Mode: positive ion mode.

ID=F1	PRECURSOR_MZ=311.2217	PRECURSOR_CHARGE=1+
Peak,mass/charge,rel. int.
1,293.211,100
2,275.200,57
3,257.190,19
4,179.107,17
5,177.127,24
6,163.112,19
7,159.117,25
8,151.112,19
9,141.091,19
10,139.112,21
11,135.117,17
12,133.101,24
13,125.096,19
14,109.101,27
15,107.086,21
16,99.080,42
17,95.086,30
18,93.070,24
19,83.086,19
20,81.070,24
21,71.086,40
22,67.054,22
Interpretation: The ion is C18H31O4+. (p = 1.00). Observed at 4.9 min.
Peak assignments: 67.054 C5H7+; 71.086 C5H11+; 81.070 C6H9+; 83.086 C6H11+; 93.070 C7H9+; 95.086 C7H11+; 99.080 C6H11O+; 107.086 C8H11+; 109.101 C8H13+; 125.096 C8H13O+; 133.101 C10H13+; 135.117 C10H15+; 139.112 C9H15O+; 141.091 C8H13O2+; 151.112 C10H15O+; 159.117 C12H15+; 163.112 C11H15O+; 177.127 C12H17O+; 179.107 C11H15O2+; 257.190 C18H25O+ (loss of 3 H2O); 275.200 C18H27O2+ (loss of 2 H2O); 293.211 C18H29O3+ (loss of H2O)

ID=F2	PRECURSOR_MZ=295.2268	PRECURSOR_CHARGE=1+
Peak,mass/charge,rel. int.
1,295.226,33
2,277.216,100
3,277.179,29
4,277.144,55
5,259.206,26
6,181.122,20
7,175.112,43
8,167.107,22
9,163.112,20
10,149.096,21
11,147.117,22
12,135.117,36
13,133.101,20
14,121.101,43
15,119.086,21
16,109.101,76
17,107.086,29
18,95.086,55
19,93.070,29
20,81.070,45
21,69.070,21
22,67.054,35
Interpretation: The ion is C18H31O3+. (p = 1.00). Observed at 4.9 min.
Peak assignments: 67.054 C5H7+; 69.070 C5H9+; 81.070 C6H9+; 93.070 C7H9+; 95.086 C7H11+; 107.086 C8H11+; 109.101 C8H13+; 119.086 C9H11+; 121.101 C9H13+; 133.101 C10H13+; 135.117 C10H15+; 147.117 C11H15+; 149.096 C10H13O+; 163.112 C11H15O+; 167.107 C10H15O2+; 181.122 C11H17O2+; 259.206 C18H27O+ (loss of 2 H2O); 277.216 C18H29O2+ (loss of H2O); 295.226 C18H31O3+ (precursor)

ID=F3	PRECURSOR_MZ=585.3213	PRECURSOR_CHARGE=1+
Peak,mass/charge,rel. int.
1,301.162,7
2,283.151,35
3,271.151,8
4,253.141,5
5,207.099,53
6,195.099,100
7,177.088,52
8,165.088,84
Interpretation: Unassigned. Observed at 4.7 min.

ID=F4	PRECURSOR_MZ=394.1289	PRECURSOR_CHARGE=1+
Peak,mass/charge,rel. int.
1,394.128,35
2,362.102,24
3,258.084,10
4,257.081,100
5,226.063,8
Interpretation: Unassigned. Observed at 4.6 min.

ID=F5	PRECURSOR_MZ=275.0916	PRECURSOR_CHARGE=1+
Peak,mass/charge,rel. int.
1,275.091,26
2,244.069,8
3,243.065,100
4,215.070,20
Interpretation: The ion is C15H15O5+. (p = 1.00). Observed at 4.7 min.
Peak assignments: 215.070 C13H11O3+ (loss of C2H4O2); 243.065 C14H11O4+ (loss of CH4O); 275.091 C15H15O5+ (precursor)

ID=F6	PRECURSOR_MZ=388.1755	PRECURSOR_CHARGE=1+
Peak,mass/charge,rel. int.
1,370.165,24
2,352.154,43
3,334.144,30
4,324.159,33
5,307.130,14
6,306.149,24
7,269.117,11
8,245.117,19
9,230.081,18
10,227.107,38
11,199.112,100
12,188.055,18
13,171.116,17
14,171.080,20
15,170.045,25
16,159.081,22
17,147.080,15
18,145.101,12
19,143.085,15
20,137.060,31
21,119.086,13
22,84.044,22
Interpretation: Ion C21H26NO6+, likely [M+H]+ of C21H25NO6; structure open. (p = 0.95). Observed at 4.8 min.
Peak assignments: 84.044 C4H6NO+; 119.086 C9H11+; 137.060 C8H9O2+; 143.085 C11H11+; 145.101 C11H13+; 147.080 C10H11O+; 159.081 C11H11O+; 170.045 C7H8NO4+; 171.080 C12H11O+; 171.116 C13H15+; 188.055 C7H10NO5+; 199.112 C14H15O+; 227.107 C15H15O2+; 230.081 C13H12NO3+; 245.117 C15H17O3+; 269.117 C17H17O3+; 306.149 C20H20NO2+ (loss of CH6O4); 324.159 C20H22NO3+ (loss of CH2O2 + H2O); 334.144 C21H20NO3+ (loss of 3 H2O); 352.154 C21H22NO4+ (loss of 2 H2O); 370.165 C21H24NO5+ (loss of H2O)
Structure candidates for C21H25NO6 [M+H]+, most likely first: CC=C(C=C(C)C=CC=CC=C(C)C(=O)C1C(=O)NC2(O)CCOC12)C(=O)O (19%); CC=C(C=C(C)C=CC=CC=C(C)C(=O)C12OC1C(C)(O)NC2=O)C(=O)OC (in silico) (4%); none of these (77%)

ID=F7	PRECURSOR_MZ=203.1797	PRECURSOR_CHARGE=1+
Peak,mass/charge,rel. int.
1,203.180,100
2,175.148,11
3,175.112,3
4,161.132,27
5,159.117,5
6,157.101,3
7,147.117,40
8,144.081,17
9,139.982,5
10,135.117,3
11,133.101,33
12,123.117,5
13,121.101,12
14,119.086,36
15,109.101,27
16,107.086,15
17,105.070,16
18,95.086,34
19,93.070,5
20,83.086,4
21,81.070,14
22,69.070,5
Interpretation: The ion is C15H23+. (p = 1.00). Observed at 4.7 min.
Peak assignments: 69.070 C5H9+; 81.070 C6H9+; 83.086 C6H11+; 93.070 C7H9+; 95.086 C7H11+; 105.070 C8H9+ (loss of C7H14); 107.086 C8H11+ (loss of C7H12); 109.101 C8H13+ (loss of C7H10); 119.086 C9H11+ (loss of C6H12); 121.101 C9H13+ (loss of C6H10); 123.117 C9H15+ (loss of C6H8); 133.101 C10H13+ (loss of C5H10); 135.117 C10H15+ (loss of C5H8); 147.117 C11H15+ (loss of C4H8); 159.117 C12H15+ (loss of C3H8); 161.132 C12H17+ (loss of C3H6); 175.148 C13H19+ (loss of C2H4); 203.180 C15H23+ (precursor)

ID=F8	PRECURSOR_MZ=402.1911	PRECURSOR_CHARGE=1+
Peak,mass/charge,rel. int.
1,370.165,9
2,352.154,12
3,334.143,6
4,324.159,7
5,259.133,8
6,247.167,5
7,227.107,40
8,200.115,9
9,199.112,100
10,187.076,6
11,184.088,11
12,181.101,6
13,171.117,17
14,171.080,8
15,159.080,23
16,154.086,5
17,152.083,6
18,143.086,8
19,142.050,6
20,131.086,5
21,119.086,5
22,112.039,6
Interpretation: Ion C22H28NO6+, likely [M+H]+ of C22H27NO6; structure open. (p = 0.94). Observed at 4.6 min.
Peak assignments: 112.039 C5H6NO2+; 119.086 C9H11+; 131.086 C10H11+; 142.050 C6H8NO3+; 143.086 C11H11+; 154.086 C8H12NO2+; 159.080 C11H11O+; 171.080 C12H11O+; 171.117 C13H15+; 181.101 C14H13+; 184.088 C13H12O+•; 187.076 C12H11O2+; 199.112 C14H15O+; 227.107 C15H15O2+; 259.133 C16H19O3+; 324.159 C20H22NO3+ (loss of C2H6O3); 334.143 C21H20NO3+ (loss of CH8O3); 352.154 C21H22NO4+ (loss of CH6O2); 370.165 C21H24NO5+ (loss of CH4O)
Structure candidates for C22H27NO6 [M+H]+, most likely first: Lucilactaene, CC=C(C=C(C)C=CC=CC=C(C)C(=O)C1C(O)=NC2(O)CCOC12)C(=O)OC (32%); CC=C(C=C(C)C=CC=CC=C(C)C(=O)C12OC1C(CCO)NC2=O)C(=O)OC (15%); none of these (53%)

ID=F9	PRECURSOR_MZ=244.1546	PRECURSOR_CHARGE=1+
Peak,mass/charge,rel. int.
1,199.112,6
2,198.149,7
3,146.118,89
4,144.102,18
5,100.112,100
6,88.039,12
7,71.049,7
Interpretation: The ion is C12H22NO4+. (p = 1.00). Observed at 4.7 min.
Peak assignments: 71.049 C4H7O+; 88.039 C3H6NO2+; 100.112 C6H14N+; 144.102 C7H14NO2+; 146.118 C7H16NO2+ (loss of C5H6O2); 198.149 C11H20NO2+ (loss of CH2O2)

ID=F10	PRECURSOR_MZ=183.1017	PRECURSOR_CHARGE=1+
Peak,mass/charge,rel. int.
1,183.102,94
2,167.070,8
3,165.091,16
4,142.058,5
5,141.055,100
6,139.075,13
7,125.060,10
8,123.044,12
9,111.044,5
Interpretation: Level 3: related to the [M+H]+ ion of 2-Methyl-5-(prop-1-en-2-yl)cyclohex-3-enone, C=C(C)C1C=CC(C)C(=O)C1, with +O2 (+31.9898 Da). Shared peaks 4, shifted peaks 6. That gives C10H14O3 ([M+H]+). Treat the relationship as a lead only. Observed at 4.7 min.
Peak assignments: 123.044 C7H7O2+ (loss of C3H8O); 125.060 C7H9O2+ (loss of C3H6O); 139.075 C8H11O2+ (loss of C2H4O); 141.055 C7H9O3+ (loss of C3H6); 165.091 C10H13O2+ (loss of H2O); 183.102 C10H15O3+ (precursor)

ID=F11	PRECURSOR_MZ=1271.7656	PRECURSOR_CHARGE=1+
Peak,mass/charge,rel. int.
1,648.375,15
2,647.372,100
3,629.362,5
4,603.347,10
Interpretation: No annotation. Observed at 4.8 min.

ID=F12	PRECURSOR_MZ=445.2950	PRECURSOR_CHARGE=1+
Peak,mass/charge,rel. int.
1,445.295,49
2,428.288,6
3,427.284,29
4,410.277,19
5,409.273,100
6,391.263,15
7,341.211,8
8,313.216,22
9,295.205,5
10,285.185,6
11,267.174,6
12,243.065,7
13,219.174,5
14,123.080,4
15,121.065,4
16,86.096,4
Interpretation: The ion is C27H41O5+. (p = 1.00). Observed at 4.7 min.
Peak assignments: 121.065 C8H9O+; 123.080 C8H11O+; 219.174 C15H23O+; 243.065 C14H11O4+; 267.174 C19H23O+; 285.185 C19H25O2+; 295.205 C21H27O+; 313.216 C21H29O2+; 341.211 C22H29O3+; 391.263 C27H35O2+ (loss of 3 H2O); 409.273 C27H37O3+ (loss of 2 H2O); 427.284 C27H39O4+ (loss of H2O); 445.295 C27H41O5+ (precursor)

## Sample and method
Sample origin: Alternaria
Instrument: Q Exactive
Preparation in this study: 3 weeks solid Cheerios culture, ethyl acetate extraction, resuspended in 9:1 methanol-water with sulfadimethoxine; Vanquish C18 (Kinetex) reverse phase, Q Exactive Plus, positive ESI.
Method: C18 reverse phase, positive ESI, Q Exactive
Time: 3 weeks
Extract: ethyl acetate
Material: fungal culture extract
Project: Chemical and Genetic Fungal Diversity
